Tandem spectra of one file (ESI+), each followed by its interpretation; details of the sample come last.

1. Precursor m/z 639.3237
470.2285, 16 | 440.2185, 18 = C26H32O6+• | 331.1862, 24 = C15H27N2O6+ | 323.1600, 49 = C16H23N2O5+ | 313.1753, 31 = C15H25N2O5+ | 295.1646, 64 = C15H23N2O4+ | 293.1491, 30 = C15H21N2O4+ | 279.1335, 31 = C14H19N2O4+ | 269.1492, 18 = C13H21N2O4+ | 265.1543, 47 = C14H21N2O3+
264.1422, 16 | 263.1387, 96 = C14H19N2O3+ | 251.1388, 36 = C13H19N2O3+ | 236.1129, 16 = C9H18NO6+ | 221.1286, 23 = C12H17N2O2+ | 218.1024, 22 = C9H16NO5+ | 200.0917, 19 = C9H14NO4+ | 187.1440, 20 = C9H19N2O2+ | 120.0807, 63 = C8H10N+ | 116.0706, 100 = C5H10NO2+
86.0965, 43 = C5H12N+ | 70.0654, 24 = C4H8N+
Call: C30H47N4O11+; most likely C30H46N4O11 as [M+H]+. No structure assigned. Likely class: Carboxylic acids and derivatives. Retention time: 154 s.
Structure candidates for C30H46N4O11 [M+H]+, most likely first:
- 0.18 CC(C)CC(NC(=O)C(NCC(=O)C(O)C(O)C(O)CO)C(C)O)C(=O)NC(Cc1ccccc1)C(=O)N1CCCC1C(=O)O (in silico)
- 0.82 not listed

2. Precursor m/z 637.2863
619.2768, 14 = C33H39N4O8+ (H2O lost) | 478.1967, 25 = C26H28N3O6+ | 453.2211, 27 | 452.2179, 100 = C25H30N3O5+ | 385.1394, 18 = C20H21N2O6+ | 339.1336, 31 = C19H19N2O4+ | 338.1242, 19 = C16H20NO7+ | 337.1178, 31 = C19H17N2O4+ | 314.1569, 9 | 313.1536, 36 = C18H21N2O3+
313.1173, 11 = C17H17N2O4+ | 312.1440, 31 | 311.1381, 90 = C18H19N2O3+ | 307.1646, 20 = C16H23N2O4+ | 297.1225, 13 = C17H17N2O3+ | 287.1385, 20 = C16H19N2O3+ | 174.0551, 11 = C10H8NO2+ | 166.0863, 79 = C9H12NO2+ | 164.0706, 55 = C9H10NO2+ | 148.0756, 21 = C9H10NO+
140.0705, 37 = C7H10NO2+ | 86.0966, 12 = C5H12N+
Call: C33H41N4O9+; most likely C33H40N4O9 as [M+H]+. No structure assigned. Retention time: 159 s.
Structure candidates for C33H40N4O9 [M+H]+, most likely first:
- 0.06 CC1=C(CCC(=O)O)C(=Cc2[nH]c(CC3NC(=O)C(C(O)CO)=C3C)c(C)c2CCC(=O)O)N=C1C=C1NC(=O)C(C)=C1CCO (in silico)
- 0.04 Cc1c(C=O)[nH]c(Cc2[nH]c3c(c2C)C(=O)C(C(=O)O)C3c2[nH]c(CC3NC(=O)C(CO)C3C)c(C)c2CCC(=O)O)c1CCO (in silico)
- 0.90 not listed

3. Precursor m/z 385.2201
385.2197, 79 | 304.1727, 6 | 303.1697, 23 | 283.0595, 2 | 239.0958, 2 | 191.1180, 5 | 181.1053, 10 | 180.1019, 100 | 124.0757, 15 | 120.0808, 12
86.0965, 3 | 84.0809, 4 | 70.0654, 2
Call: Unassigned. Retention time: 160 s.

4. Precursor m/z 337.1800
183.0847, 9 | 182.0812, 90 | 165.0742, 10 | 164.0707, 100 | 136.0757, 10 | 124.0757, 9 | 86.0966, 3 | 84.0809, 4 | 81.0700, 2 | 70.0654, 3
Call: Not annotated. Retention time: 161 s.

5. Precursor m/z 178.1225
178.1226, 100 = precursor | 161.0961, 15 = C11H13O+ (NH3 lost) | 158.1434, 2 | 151.1119, 3 = C10H15O+ (HCN lost) | 145.0516, 2 | 143.0855, 4 = C11H11+ (H2O + NH3 lost) | 136.0464, 2 | 133.1011, 18 | 120.0524, 4 | 119.0856, 4 = C9H11+ (C2H5NO lost)
119.0491, 46 = C8H7O+ (C3H9N lost) | 117.0699, 3 = C9H9+ (C2H7NO lost) | 113.0594, 1 | 105.0699, 4 = C8H9+ (C3H7NO lost) | 95.0492, 3 = C6H7O+ (C5H9N lost) | 93.0701, 2 | 91.0542, 17 = C7H7+ (C4H9NO lost) | 81.0700, 1 | 79.0544, 2 | 67.0547, 2 = C5H7+
59.0734, 2 | 58.0656, 18 = C3H8N+
Call: Composition C11H16NO+; not identified further. Retention time: 162 s.
Structure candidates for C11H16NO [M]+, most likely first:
- 0.08 (3-formylphenyl)methyl-trimethylazanium, C[N+](C)(C)Cc1cccc(C=O)c1
- 0.05 (2-formylphenyl)methyl-trimethylazanium, C[N+](C)(C)Cc1ccccc1C=O
- 0.87 not listed

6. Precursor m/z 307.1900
289.1794, 59 = C18H25O3+ (H2O lost) | 288.0317, 27 | 253.1417, 60 | 246.1853, 27 | 235.1326, 82 = C14H19O3+ (C4H8O lost) | 217.1222, 100 = C14H17O2+ (C4H10O2 lost) | 211.1324, 37 = C12H19O3+ (C6H8O lost) | 193.1217, 27 = C12H17O2+ | 189.1271, 29 = C13H17O+ | 175.1113, 30 = C12H15O+
159.0804, 35 = C11H11O+ | 147.1167, 31 = C11H15+ | 135.0804, 36 = C9H11O+ | 121.0647, 99 = C8H9O+ | 119.0855, 30 = C9H11+ | 109.0649, 31 = C7H9O+ | 107.0855, 34 = C8H11+ | 97.1012, 27 = C7H13+ | 95.0856, 40 = C7H11+ | 93.0698, 39 = C7H9+
81.0700, 37 = C6H9+ | 67.0546, 26 = C5H7+
Call: Level 4: C18H27O4+. Retention time: 164 s.

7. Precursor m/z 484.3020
484.3012, 100 = precursor | 466.2894, 2 | 439.2989, 4 | 438.2960, 14 = C23H40N3O5+ (CH2O2 lost) | 344.1127, 2 | 326.1020, 3 | 313.1929, 2 | 312.1907, 16 = C15H26N3O4+ | 266.1862, 4 = C14H24N3O2+ | 157.0805, 3
156.0768, 36 = C6H10N3O2+ | 140.0682, 4 | 112.0869, 6 = C5H10N3+ | 111.0746, 3 | 110.0713, 54 = C5H8N3+ | 95.0854, 2 = C7H11+ | 95.0603, 6 = C5H7N2+ | 86.0965, 7 = C5H12N+ | 84.0808, 4 = C5H10N+ | 83.0605, 3 = C4H7N2+
72.0811, 2 = C4H10N+ | 70.0654, 4 = C4H8N+
Call: Best ion formula, uncertain: C24H42N3O7+. Retention time: 167 s.

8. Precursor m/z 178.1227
178.1226, 100 = precursor | 136.0461, 1 | 133.1012, 2 | 120.0524, 4 | 119.0857, 1 | 119.0491, 48 = C8H7O+ (C3H9N lost) | 91.0542, 11 = C7H7+ (C4H9NO lost) | 84.0811, 1 | 81.0701, 2 | 59.0735, 1
59.0496, 2 | 58.0656, 21 = C3H8N+ | 56.9653, 2
Call: Composition C11H16NO+; not identified further. Retention time: 174 s.
Structure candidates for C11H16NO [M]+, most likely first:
- 0.34 (3-formylphenyl)methyl-trimethylazanium, C[N+](C)(C)Cc1cccc(C=O)c1
- 0.27 (2-formylphenyl)methyl-trimethylazanium, C[N+](C)(C)Cc1ccccc1C=O
- 0.16 trimethyl(phenacyl)azanium, C[N+](C)(C)CC(=O)c1ccccc1
- 0.04 (4-formylphenyl)methyl-trimethylazanium, C[N+](C)(C)Cc1ccc(C=O)cc1
- 0.19 not listed

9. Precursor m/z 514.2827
479.2652, 14 | 478.2613, 27 = C26H40NO5S+ (2 H2O lost) | 460.2528, 27 = C26H38NO4S+ (3 H2O lost) | 353.2480, 24 = C24H33O2+ | 336.2394, 17 | 335.2368, 68 = C24H31O+ | 317.2251, 21 = C24H29+ | 301.0954, 27 | 283.0864, 19 = C10H19O7S+ | 269.1257, 19 = C13H19NO5+•
268.1245, 18 = C21H16+• | 267.1208, 23 = C18H19S+ | 208.0635, 22 = C7H14NO4S+ | 156.0765, 15 | 130.0864, 19 = C6H12NO2+ | 126.0219, 100 = C2H8NO3S+ | 120.0808, 51 = C8H10N+ | 110.0714, 22 | 86.0965, 64 = C5H12N+ | 84.0809, 57 = C5H10N+
72.0810, 30 = C4H10N+ | 70.0655, 37 = C4H8N+
Call: Composition C26H44NO7S+; not identified further. Likely class: Steroids and steroid derivatives. Retention time: 179 s.
Structure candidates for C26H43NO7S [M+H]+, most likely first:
- 0.20 7-oxo-taurodeoxycholate, CC(CCC(=O)NCCS(=O)(=O)O)C1CCC2C3C(=O)CC4CC(O)CCC4(C)C3CC(O)C12C
- 0.80 not listed

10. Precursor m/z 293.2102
293.2101, 70 = precursor | 275.2000, 78 = C18H27O2+ (H2O lost) | 151.1118, 100 = C10H15O+ | 147.1169, 25 = C11H15+ | 145.1011, 21 = C11H13+ | 137.0961, 30 = C9H13O+ | 133.1012, 30 | 121.1011, 20 | 119.0855, 42 = C9H11+ | 109.1011, 40 = C8H13+
109.0648, 59 = C7H9O+ | 107.0855, 30 = C8H11+ | 105.0699, 30 = C8H9+ | 99.0805, 20 = C6H11O+ | 95.0855, 86 = C7H11+ | 95.0491, 27 = C6H7O+ | 93.0699, 40 = C7H9+ | 91.0543, 26 = C7H7+ | 81.0701, 71 = C6H9+ | 79.0544, 24 = C6H7+
69.0702, 22 = C5H9+ | 67.0546, 36 = C5H7+
Call: Composition C18H29O3+; not identified further. Retention time: 187 s.

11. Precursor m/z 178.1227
178.1226, 100 = precursor | 145.0283, 2 | 133.1005, 1 | 128.9508, 1 | 120.0525, 4 | 119.0491, 45 = C8H7O+ (C3H9N lost) | 105.0699, 1 | 93.0698, 1 | 91.0542, 11 = C7H7+ (C4H9NO lost) | 88.0216, 1
81.0701, 1 | 59.0734, 1 | 58.0656, 20 = C3H8N+
Call: Composition C11H16NO+; not identified further. Likely class: Benzene and substituted derivatives. Retention time: 191 s.
Structure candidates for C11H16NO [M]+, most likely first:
- 0.34 (3-formylphenyl)methyl-trimethylazanium, C[N+](C)(C)Cc1cccc(C=O)c1
- 0.27 (2-formylphenyl)methyl-trimethylazanium, C[N+](C)(C)Cc1ccccc1C=O
- 0.16 trimethyl(phenacyl)azanium, C[N+](C)(C)CC(=O)c1ccccc1
- 0.04 (4-formylphenyl)methyl-trimethylazanium, C[N+](C)(C)Cc1ccc(C=O)cc1
- 0.19 not listed

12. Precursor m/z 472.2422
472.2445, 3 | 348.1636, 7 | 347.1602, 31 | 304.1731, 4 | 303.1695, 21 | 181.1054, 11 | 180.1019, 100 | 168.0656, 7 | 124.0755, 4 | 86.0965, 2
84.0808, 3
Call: Unassigned. Retention time: 193 s.

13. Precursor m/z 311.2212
293.2105, 73 = C18H29O3+ (H2O lost) | 275.1999, 100 = C18H27O2+ (2 H2O lost) | 179.1068, 29 = C11H15O2+ | 163.1119, 30 = C11H15O+ | 161.0960, 24 = C11H13O+ | 151.1117, 26 = C10H15O+ | 133.1012, 35 | 121.1011, 28 | 119.0855, 26 = C9H11+ | 109.1011, 31 = C8H13+
107.0855, 41 = C8H11+ | 105.0699, 26 = C8H9+ | 99.0805, 33 = C6H11O+ | 95.0855, 54 = C7H11+ | 93.0699, 38 = C7H9+ | 83.0856, 29 = C6H11+ | 81.0701, 43 = C6H9+ | 79.0545, 26 = C6H7+ | 71.0858, 28 = C5H11+ | 69.0703, 24 = C5H9+
67.0546, 38 = C5H7+ | 55.0547, 25 = C4H7+
Call: Level 4: C18H31O4+. Retention time: 201 s.

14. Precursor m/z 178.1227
178.1226, 100 = precursor | 149.0600, 1 | 145.0284, 6 | 133.1011, 1 | 120.0526, 4 | 119.0491, 45 = C8H7O+ (C3H9N lost) | 117.0334, 2 | 91.0542, 11 = C7H7+ (C4H9NO lost) | 88.0217, 1 | 59.0734, 2
58.0656, 19 = C3H8N+
Call: Composition C11H16NO+; not identified further. Likely class: Benzene and substituted derivatives. Retention time: 204 s.
Structure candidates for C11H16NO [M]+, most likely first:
- 0.34 (3-formylphenyl)methyl-trimethylazanium, C[N+](C)(C)Cc1cccc(C=O)c1
- 0.27 (2-formylphenyl)methyl-trimethylazanium, C[N+](C)(C)Cc1ccccc1C=O
- 0.16 trimethyl(phenacyl)azanium, C[N+](C)(C)CC(=O)c1ccccc1
- 0.04 (4-formylphenyl)methyl-trimethylazanium, C[N+](C)(C)Cc1ccc(C=O)cc1
- 0.19 not listed

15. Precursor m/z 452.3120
452.3121, 100 = precursor | 408.3254, 3 | 407.3100, 4 | 406.3065, 16 = C23H40N3O3+ (CH2O2 lost) | 156.0769, 32 = C6H10N3O2+ | 140.0818, 5 = C6H10N3O+ | 135.1168, 2 | 121.1014, 2 | 112.0869, 6 = C5H10N3+ | 111.0747, 2
110.0713, 62 = C5H8N3+ | 109.1013, 2 | 107.0854, 3 = C8H11+ | 95.0855, 4 = C7H11+ | 95.0604, 7 = C5H7N2+ | 93.0699, 2 | 84.0810, 3 = C5H10N+ | 83.0605, 3 = C4H7N2+ | 81.0701, 3 = C6H9+ | 70.0655, 2
69.0703, 2 | 67.0546, 2
Call: C24H42N3O5+; most likely C24H41N3O5 as [M+H]+. No structure assigned. Likely class: Carboxylic acids and derivatives. Retention time: 206 s.
Structure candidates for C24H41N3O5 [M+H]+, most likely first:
- 0.09 O=C(O)CCCCCCCCCCCCCCCCC(=O)NC(Cc1cnc[nH]1)C(=O)O (in silico)
- 0.05 O=C(CCCCCCCC1OC1CCCCCCCCO)NC(Cc1cnc[nH]1)C(=O)O (in silico)
- 0.86 not listed

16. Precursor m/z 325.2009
325.1998, 41 = precursor | 289.1799, 9 = C18H25O3+ (2 H2O lost) | 271.1695, 6 = C18H23O2+ (3 H2O lost) | 261.1842, 11 = C17H25O2+ (CH2O2 + H2O lost) | 207.1379, 13 = C13H19O2+ | 191.1068, 7 = C12H15O2+ | 145.1009, 6 = C11H13+ | 133.1012, 8 | 125.0961, 7 = C8H13O+ | 121.1012, 6
119.0856, 9 = C9H11+ | 109.1011, 9 = C8H13+ | 107.0854, 8 = C8H11+ | 105.0699, 7 = C8H9+ | 95.0855, 13 = C7H11+ | 93.0699, 9 = C7H9+ | 84.0526, 6 | 83.0493, 100 = C5H7O+ | 81.0700, 13 = C6H9+ | 69.0702, 6 = C5H9+
67.0546, 8 = C5H7+ | 55.0547, 16 = C4H7+
Call: Composition C18H29O5+; not identified further. Retention time: 206 s.

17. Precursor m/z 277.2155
277.2155, 100 = precursor | 150.0636, 17 | 149.1325, 33 = C11H17+ | 147.1172, 25 = C11H15+ | 135.1167, 47 = C10H15+ | 133.1010, 24 | 121.1012, 42 | 121.0648, 21 = C8H9O+ | 119.0855, 24 = C9H11+ | 109.1011, 26 = C8H13+
107.0855, 55 = C8H11+ | 105.0701, 20 = C8H9+ | 99.0805, 17 = C6H11O+ | 95.0856, 45 = C7H11+ | 93.0699, 100 = C7H9+ | 91.0542, 18 = C7H7+ | 81.0700, 55 = C6H9+ | 79.0545, 54 = C6H7+ | 71.0859, 17 = C5H11+ | 69.0702, 25 = C5H9+
67.0545, 34 = C5H7+ | 55.0547, 22 = C4H7+
Call: Composition C18H29O2+; not identified further. Retention time: 210 s.

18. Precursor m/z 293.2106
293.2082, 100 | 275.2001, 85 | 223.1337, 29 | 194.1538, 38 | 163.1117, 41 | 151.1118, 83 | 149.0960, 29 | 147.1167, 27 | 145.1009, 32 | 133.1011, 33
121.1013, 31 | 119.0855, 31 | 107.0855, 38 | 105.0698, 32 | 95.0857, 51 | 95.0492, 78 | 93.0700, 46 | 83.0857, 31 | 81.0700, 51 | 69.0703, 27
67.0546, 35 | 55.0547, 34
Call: No confident match or formula. Retention time: 213 s.

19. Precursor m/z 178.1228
178.1226, 100 = precursor | 120.0525, 4 | 119.0491, 47 = C8H7O+ (C3H9N lost) | 91.0542, 11 = C7H7+ (C4H9NO lost) | 59.0734, 2 | 58.0656, 21 = C3H8N+
Call: Composition C11H16NO+; not identified further. Likely class: Benzene and substituted derivatives. Retention time: 214 s.
Structure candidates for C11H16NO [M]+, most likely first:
- 0.34 (3-formylphenyl)methyl-trimethylazanium, C[N+](C)(C)Cc1cccc(C=O)c1
- 0.27 (2-formylphenyl)methyl-trimethylazanium, C[N+](C)(C)Cc1ccccc1C=O
- 0.16 trimethyl(phenacyl)azanium, C[N+](C)(C)CC(=O)c1ccccc1
- 0.04 (4-formylphenyl)methyl-trimethylazanium, C[N+](C)(C)Cc1ccc(C=O)cc1
- 0.19 not listed

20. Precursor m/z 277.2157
277.2154, 100 = precursor | 163.1122, 16 = C11H15O+ | 161.1324, 16 = C12H17+ | 151.1119, 16 = C10H15O+ | 149.1325, 26 = C11H17+ | 147.1171, 16 = C11H15+ | 135.1168, 42 = C10H15+ | 133.1013, 22 | 121.1012, 37 | 119.0856, 19 = C9H11+
109.1011, 16 = C8H13+ | 107.0855, 43 = C8H11+ | 105.0699, 24 = C8H9+ | 95.0856, 28 = C7H11+ | 93.0699, 70 = C7H9+ | 91.0542, 18 = C7H7+ | 81.0700, 41 = C6H9+ | 79.0545, 35 = C6H7+ | 71.0859, 23 = C5H11+ | 69.0702, 16 = C5H9+
67.0546, 24 = C5H7+ | 55.0548, 19 = C4H7+
Call: Composition C18H29O2+; not identified further. Retention time: 220 s.

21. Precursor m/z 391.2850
373.2746, 15 = C24H37O3+ (H2O lost) | 356.2666, 29 | 355.2633, 100 = C24H35O2+ (2 H2O lost) | 337.2523, 21 = C24H33O+ (3 H2O lost) | 309.2572, 15 = C23H33+ (CH6O4 lost) | 213.1640, 12 = C16H21+ | 161.1327, 15 = C12H17+ | 159.1169, 17 = C12H15+ | 149.0234, 68 = C8H5O3+ | 147.1169, 18 = C11H15+
145.1012, 13 = C11H13+ | 135.1167, 18 = C10H15+ | 133.1012, 16 | 121.1013, 15 | 119.0856, 14 = C9H11+ | 109.1012, 14 = C8H13+ | 107.0855, 20 = C8H11+ | 105.0699, 15 = C8H9+ | 95.0855, 20 = C7H11+ | 93.0699, 15 = C7H9+
81.0700, 23 = C6H9+ | 71.0858, 15 = C5H11+
Call: Composition C24H39O4+; not identified further. Likely class: Steroids and steroid derivatives. Retention time: 223 s.

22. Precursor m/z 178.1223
178.1226, 100 = precursor | 145.0281, 2 | 133.1007, 1 | 120.0524, 5 | 119.0856, 1 | 119.0491, 46 = C8H7O+ (C3H9N lost) | 95.0855, 1 | 93.0699, 1 | 91.0542, 11 = C7H7+ (C4H9NO lost) | 88.0216, 1
81.0700, 1 | 59.0733, 2 | 58.0656, 22 = C3H8N+
Call: Composition C11H16NO+; not identified further. Likely class: Benzene and substituted derivatives. Retention time: 224 s.
Structure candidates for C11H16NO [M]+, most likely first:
- 0.34 (3-formylphenyl)methyl-trimethylazanium, C[N+](C)(C)Cc1cccc(C=O)c1
- 0.27 (2-formylphenyl)methyl-trimethylazanium, C[N+](C)(C)Cc1ccccc1C=O
- 0.16 trimethyl(phenacyl)azanium, C[N+](C)(C)CC(=O)c1ccccc1
- 0.04 (4-formylphenyl)methyl-trimethylazanium, C[N+](C)(C)Cc1ccc(C=O)cc1
- 0.19 not listed

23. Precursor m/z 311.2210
293.2107, 100 = C18H29O3+ (H2O lost) | 275.1996, 45 = C18H27O2+ (2 H2O lost) | 165.1270, 26 = C11H17O+ | 151.1122, 40 = C10H15O+ | 139.1116, 45 = C9H15O+ | 133.1009, 34 | 121.1009, 32 | 119.0856, 29 = C9H11+ | 111.0807, 26 = C7H11O+ | 109.1011, 54 = C8H13+
107.0856, 36 = C8H11+ | 99.0804, 41 = C6H11O+ | 95.0854, 68 = C7H11+ | 95.0493, 29 = C6H7O+ | 93.0698, 40 = C7H9+ | 83.0856, 34 = C6H11+ | 81.0701, 53 = C6H9+ | 79.0545, 33 = C6H7+ | 71.0858, 38 = C5H11+ | 69.0703, 30 = C5H9+
67.0546, 49 = C5H7+ | 55.0548, 28 = C4H7+
Call: Composition C18H31O4+; not identified further. Retention time: 230 s.

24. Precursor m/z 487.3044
203.1435, 39 = C14H19O+ | 199.1479, 41 = C15H19+ | 187.1481, 44 = C14H19+ | 185.1324, 71 = C14H17+ | 175.1482, 47 = C13H19+ | 173.1324, 66 = C13H17+ | 171.1167, 41 = C13H15+ | 161.1326, 48 = C12H17+ | 159.1169, 76 = C12H15+ | 149.0961, 100 = C10H13O+
147.1169, 52 = C11H15+ | 145.1012, 50 = C11H13+ | 135.1168, 34 = C10H15+ | 133.1011, 51 | 121.1011, 53 | 119.0855, 47 = C9H11+ | 109.1012, 38 = C8H13+ | 107.0854, 51 = C8H11+ | 105.0699, 36 = C8H9+ | 95.0855, 71 = C7H11+
93.0698, 36 = C7H9+ | 81.0700, 42 = C6H9+
Call: Composition C29H43O6+; not identified further. Retention time: 233 s.

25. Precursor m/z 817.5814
374.2772, 9 | 373.2736, 44 = C24H37O3+ | 356.2664, 22 | 355.2632, 100 = C24H35O2+ | 337.2522, 15 = C24H33O+ | 319.2415, 6 = C24H31+ | 213.1637, 5 = C16H21+ | 199.1480, 5 = C15H19+ | 175.1479, 4 = C13H19+ | 173.1324, 8 = C13H17+
161.1325, 12 = C12H17+ | 159.1168, 20 = C12H15+ | 149.1324, 5 = C11H17+ | 147.1167, 8 = C11H15+ | 145.1010, 5 = C11H13+ | 135.1168, 6 = C10H15+ | 133.1011, 5 | 121.1011, 5 | 119.0854, 4 = C9H11+ | 109.1011, 5 = C8H13+
95.0855, 4 = C7H11+ | 81.0700, 7 = C6H9+
Call: Composition C48H81O10+; not identified further. Likely class: Steroids and steroid derivatives. Retention time: 234 s.
Structure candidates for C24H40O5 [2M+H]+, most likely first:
- 0.30 Muricholic acid, CC(CCC(=O)O)C1CCC2C3C(O)C(O)C4CC(O)CCC4(C)C3CCC12C
- 0.70 not listed

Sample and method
Organism: Mus musculus
Acquired on: Q Exactive
Preparation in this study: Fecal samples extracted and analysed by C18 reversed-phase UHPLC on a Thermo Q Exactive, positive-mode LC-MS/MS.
This injection: time: before sleep disruption; strain: C57BL/6N; medium: regular chow diet; treatment: control (no sleep disruption); method: C18 RP UHPLC, Q Exactive, positive mode; latitude and longitude as deposited: 42.06 N, 87.67 W; material: feces
Study: ONR MouseStudy
Repository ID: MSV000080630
